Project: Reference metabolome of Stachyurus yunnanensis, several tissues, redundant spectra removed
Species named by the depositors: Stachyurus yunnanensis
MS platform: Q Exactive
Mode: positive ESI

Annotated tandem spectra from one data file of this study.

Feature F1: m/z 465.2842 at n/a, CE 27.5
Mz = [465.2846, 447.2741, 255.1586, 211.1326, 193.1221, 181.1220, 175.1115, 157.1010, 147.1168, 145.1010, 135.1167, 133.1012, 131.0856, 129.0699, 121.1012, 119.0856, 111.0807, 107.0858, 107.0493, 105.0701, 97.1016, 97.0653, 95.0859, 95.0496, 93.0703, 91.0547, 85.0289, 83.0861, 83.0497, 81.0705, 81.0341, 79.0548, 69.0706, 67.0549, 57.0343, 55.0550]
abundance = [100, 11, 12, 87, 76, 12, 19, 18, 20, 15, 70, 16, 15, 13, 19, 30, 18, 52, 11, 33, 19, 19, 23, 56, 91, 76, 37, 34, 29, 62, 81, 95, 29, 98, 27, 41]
label = ["C26H41O7+ (precursor)", "C26H39O6+ loss of H2O", "C14H23O4+", "C12H19O3+", "C12H17O2+", "C11H17O2+", "C12H15O+", "C12H13+", "C11H15+", "C11H13+", "C10H15+", "C10H13+", "C10H11+", "C10H9+", "C9H13+", "C9H11+", "C7H11O+", "C8H11+", "C7H7O+", "C8H9+", "C7H13+", "C6H9O+", "C7H11+", "C6H7O+", "C7H9+", "C7H7+", "C4H5O2+", "C6H11+", "C5H7O+", "C6H9+", "C5H5O+", "C6H7+", "C5H9+", "C5H7+", "C3H5O+", "C4H7+"]
The ion is C26H41O7+. (p = 0.96)

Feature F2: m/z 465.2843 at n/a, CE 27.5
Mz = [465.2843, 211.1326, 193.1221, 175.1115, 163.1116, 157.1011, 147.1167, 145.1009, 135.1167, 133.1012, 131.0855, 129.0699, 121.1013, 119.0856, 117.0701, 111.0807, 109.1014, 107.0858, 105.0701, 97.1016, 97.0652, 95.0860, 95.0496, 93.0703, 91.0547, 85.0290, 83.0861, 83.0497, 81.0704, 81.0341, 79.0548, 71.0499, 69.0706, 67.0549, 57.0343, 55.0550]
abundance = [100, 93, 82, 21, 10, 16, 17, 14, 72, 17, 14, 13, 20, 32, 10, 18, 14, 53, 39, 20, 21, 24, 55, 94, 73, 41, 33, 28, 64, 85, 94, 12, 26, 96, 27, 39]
label = ["C26H41O7+ (precursor)", "C12H19O3+", "C12H17O2+", "C12H15O+", "C11H15O+", "C12H13+", "C11H15+", "C11H13+", "C10H15+", "C10H13+", "C10H11+", "C10H9+", "C9H13+", "C9H11+", "C9H9+", "C7H11O+", "C8H13+", "C8H11+", "C8H9+", "C7H13+", "C6H9O+", "C7H11+", "C6H7O+", "C7H9+", "C7H7+", "C4H5O2+", "C6H11+", "C5H7O+", "C6H9+", "C5H5O+", "C6H7+", "C4H7O+", "C5H9+", "C5H7+", "C3H5O+", "C4H7+"]
The ion is C26H41O7+. (p = 0.96)

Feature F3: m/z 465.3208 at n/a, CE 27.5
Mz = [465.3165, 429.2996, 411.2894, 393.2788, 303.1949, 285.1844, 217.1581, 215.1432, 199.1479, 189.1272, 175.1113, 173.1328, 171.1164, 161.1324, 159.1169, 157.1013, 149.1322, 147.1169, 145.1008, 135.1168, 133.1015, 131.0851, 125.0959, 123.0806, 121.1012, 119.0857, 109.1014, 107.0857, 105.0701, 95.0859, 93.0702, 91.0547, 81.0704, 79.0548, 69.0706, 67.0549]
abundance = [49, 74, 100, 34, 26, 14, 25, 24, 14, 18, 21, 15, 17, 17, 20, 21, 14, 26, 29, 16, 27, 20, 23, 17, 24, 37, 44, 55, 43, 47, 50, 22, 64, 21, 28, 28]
label = ["C27H45O6+ (precursor)", "C27H41O4+ loss of 2 H2O", "C27H39O3+ loss of 3 H2O", "C27H37O2+ loss of H8O4", "C19H27O3+ loss of C8H18O3", "", "C15H21O+", "C15H19O+", "C15H19+", "C13H17O+", "C12H15O+", "C13H17+", "C13H15+", "C12H17+", "C12H15+", "C12H13+", "C11H17+", "C11H15+", "C11H13+", "C10H15+", "C10H13+", "C10H11+", "C8H13O+", "C8H11O+", "C9H13+", "C9H11+", "C8H13+", "C8H11+", "C8H9+", "C7H11+", "C7H9+", "C7H7+", "C6H9+", "C6H7+", "C5H9+", "C5H7+"]
The ion is C27H45O6+. (p = 1.00)

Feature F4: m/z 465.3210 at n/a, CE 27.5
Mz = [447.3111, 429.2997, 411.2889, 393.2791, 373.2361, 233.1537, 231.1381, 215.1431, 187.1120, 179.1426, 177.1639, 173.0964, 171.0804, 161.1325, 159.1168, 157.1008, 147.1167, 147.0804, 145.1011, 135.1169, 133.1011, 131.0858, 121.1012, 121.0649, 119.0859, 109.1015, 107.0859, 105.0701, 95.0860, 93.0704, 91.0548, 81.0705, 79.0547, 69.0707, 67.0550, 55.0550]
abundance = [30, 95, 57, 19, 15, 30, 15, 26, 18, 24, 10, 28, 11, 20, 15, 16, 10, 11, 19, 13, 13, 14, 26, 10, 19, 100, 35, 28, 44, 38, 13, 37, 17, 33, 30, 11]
label = ["C27H43O5+ loss of H2O", "C27H41O4+ loss of 2 H2O", "C27H39O3+ loss of 3 H2O", "C27H37O2+ loss of H8O4", "", "C15H21O2+", "C15H19O2+", "C15H19O+", "C13H15O+", "C12H19O+", "C13H21+", "C12H13O+", "C12H11O+", "C12H17+", "C12H15+", "C12H13+", "C11H15+", "C10H11O+", "C11H13+", "C10H15+", "C10H13+", "C10H11+", "C9H13+", "C8H9O+", "C9H11+", "C8H13+", "C8H11+", "C8H9+", "C7H11+", "C7H9+", "C7H7+", "C6H9+", "C6H7+", "C5H9+", "C5H7+", "C4H7+"]
The ion is C27H45O6+. (p = 1.00)

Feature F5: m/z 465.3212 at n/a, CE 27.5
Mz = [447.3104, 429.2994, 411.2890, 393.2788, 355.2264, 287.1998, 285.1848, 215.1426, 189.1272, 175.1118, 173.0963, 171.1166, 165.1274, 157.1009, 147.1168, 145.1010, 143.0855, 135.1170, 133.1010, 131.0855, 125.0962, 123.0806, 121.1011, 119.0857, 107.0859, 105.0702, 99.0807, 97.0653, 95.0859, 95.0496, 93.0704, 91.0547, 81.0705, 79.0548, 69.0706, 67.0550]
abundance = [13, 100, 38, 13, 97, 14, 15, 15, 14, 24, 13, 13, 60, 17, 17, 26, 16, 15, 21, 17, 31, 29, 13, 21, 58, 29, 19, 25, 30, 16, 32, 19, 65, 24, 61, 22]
label = ["C27H43O5+ loss of H2O", "C27H41O4+ loss of 2 H2O", "C27H39O3+ loss of 3 H2O", "C27H37O2+ loss of H8O4", "", "C19H27O2+ loss of C8H18O4", "", "C15H19O+", "", "C12H15O+", "C12H13O+", "", "C11H17O+", "C12H13+", "C11H15+", "C11H13+", "C11H11+", "", "C10H13+", "C10H11+", "C8H13O+", "C8H11O+", "C9H13+", "C9H11+", "C8H11+", "C8H9+", "C6H11O+", "C6H9O+", "C7H11+", "C6H7O+", "C7H9+", "C7H7+", "C6H9+", "C6H7+", "C5H9+", "C5H7+"]
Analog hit: Ecdysterone | CC(C)(O)CCC(O)C(C)(O)C1CCC2(O)C3=CC(=O)C4CC(O)C(O)CC4(C)C3CCC12C | [M+H]+ | delta -15.9949 | -O. (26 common, 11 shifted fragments) Likely C27H44O6, observed as [M+H]+. Likely change: one oxygen fewer (a deoxy form). The link is tentative.

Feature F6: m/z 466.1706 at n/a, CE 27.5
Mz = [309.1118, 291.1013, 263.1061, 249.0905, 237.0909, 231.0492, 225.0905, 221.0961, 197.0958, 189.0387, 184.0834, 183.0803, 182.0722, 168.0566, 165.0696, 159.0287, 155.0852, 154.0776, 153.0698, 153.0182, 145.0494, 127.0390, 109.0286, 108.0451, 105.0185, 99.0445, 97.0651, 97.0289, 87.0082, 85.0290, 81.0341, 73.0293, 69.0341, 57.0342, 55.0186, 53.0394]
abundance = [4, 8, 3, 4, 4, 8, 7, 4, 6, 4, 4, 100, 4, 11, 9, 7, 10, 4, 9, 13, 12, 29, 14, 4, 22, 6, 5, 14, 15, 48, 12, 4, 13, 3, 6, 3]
label = ["C19H17O4+ loss of C3H11NO6", "C19H15O3+ loss of C3H13NO7", "", "C17H13O2+", "C16H13O2+", "", "C15H13O2+", "", "C14H13O+", "C7H9O6+", "", "C13H11O+", "", "C12H8O+•", "C13H9+", "C6H7O5+", "C12H11+", "", "C12H9+", "C7H5O4+", "C6H9O4+", "C6H7O3+", "C6H5O2+", "", "C3H5O4+", "C5H7O2+", "C6H9O+", "C5H5O2+", "C3H3O3+", "C4H5O2+", "C5H5O+", "", "C4H5O+", "", "C3H3O+", ""]
Ion C22H28NO10+, likely [M+NH4]+ of C22H24O10; structure open. (p = 0.96).
Ranked candidates for C22H24O10 [M+NH4]+: O=C(O)CC(=O)OCC1OC(OCc2cccc(Oc3ccccc3)c2)C(O)C(O)C1O (in silico), p=12%; not listed, p=88%

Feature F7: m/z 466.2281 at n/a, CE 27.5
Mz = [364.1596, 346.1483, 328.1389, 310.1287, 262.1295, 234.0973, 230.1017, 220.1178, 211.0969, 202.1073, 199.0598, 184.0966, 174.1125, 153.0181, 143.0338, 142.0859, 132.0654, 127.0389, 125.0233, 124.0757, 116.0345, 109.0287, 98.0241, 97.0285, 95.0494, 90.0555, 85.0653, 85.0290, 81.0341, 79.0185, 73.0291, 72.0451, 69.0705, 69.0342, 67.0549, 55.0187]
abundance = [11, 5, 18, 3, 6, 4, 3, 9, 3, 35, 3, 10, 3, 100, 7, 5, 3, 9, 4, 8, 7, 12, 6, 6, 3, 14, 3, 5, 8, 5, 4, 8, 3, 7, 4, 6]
label = ["C15H26NO9+ loss of C5H10O2", "", "", "", "C11H20NO6+", "", "", "C9H18NO5+", "", "C9H16NO4+", "", "C9H14NO3+", "", "C7H5O4+", "C6H7O4+", "C7H12NO2+", "", "C6H7O3+", "", "C7H10NO+", "C4H6NO3+", "C6H5O2+", "C4H4NO2+", "C5H5O2+", "", "C3H8NO2+", "", "C4H5O2+", "C5H5O+", "C5H3O+", "", "C3H6NO+", "", "C4H5O+", "C5H7+", "C3H3O+"]
Ion C20H36NO11+, likely [M+H]+ of C20H35NO11; structure open. (p = 0.93)

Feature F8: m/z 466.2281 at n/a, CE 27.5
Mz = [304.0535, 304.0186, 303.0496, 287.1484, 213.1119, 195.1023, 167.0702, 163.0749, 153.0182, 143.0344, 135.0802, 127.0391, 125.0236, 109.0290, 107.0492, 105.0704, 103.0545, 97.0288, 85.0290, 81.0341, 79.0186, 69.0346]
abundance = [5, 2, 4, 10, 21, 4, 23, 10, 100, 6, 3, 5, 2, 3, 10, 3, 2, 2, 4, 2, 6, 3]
label = ["", "", "", "C14H23O6+ loss of C6H13NO5", "C11H17O4+", "C11H15O3+", "C9H11O3+", "C10H11O2+", "C7H5O4+", "C6H7O4+", "", "C6H7O3+", "", "", "C7H7O+", "", "", "", "", "", "C5H3O+", ""]
Ion C20H36NO11+, likely [M+NH4]+ of C20H32O11; structure open. (p = 0.99)
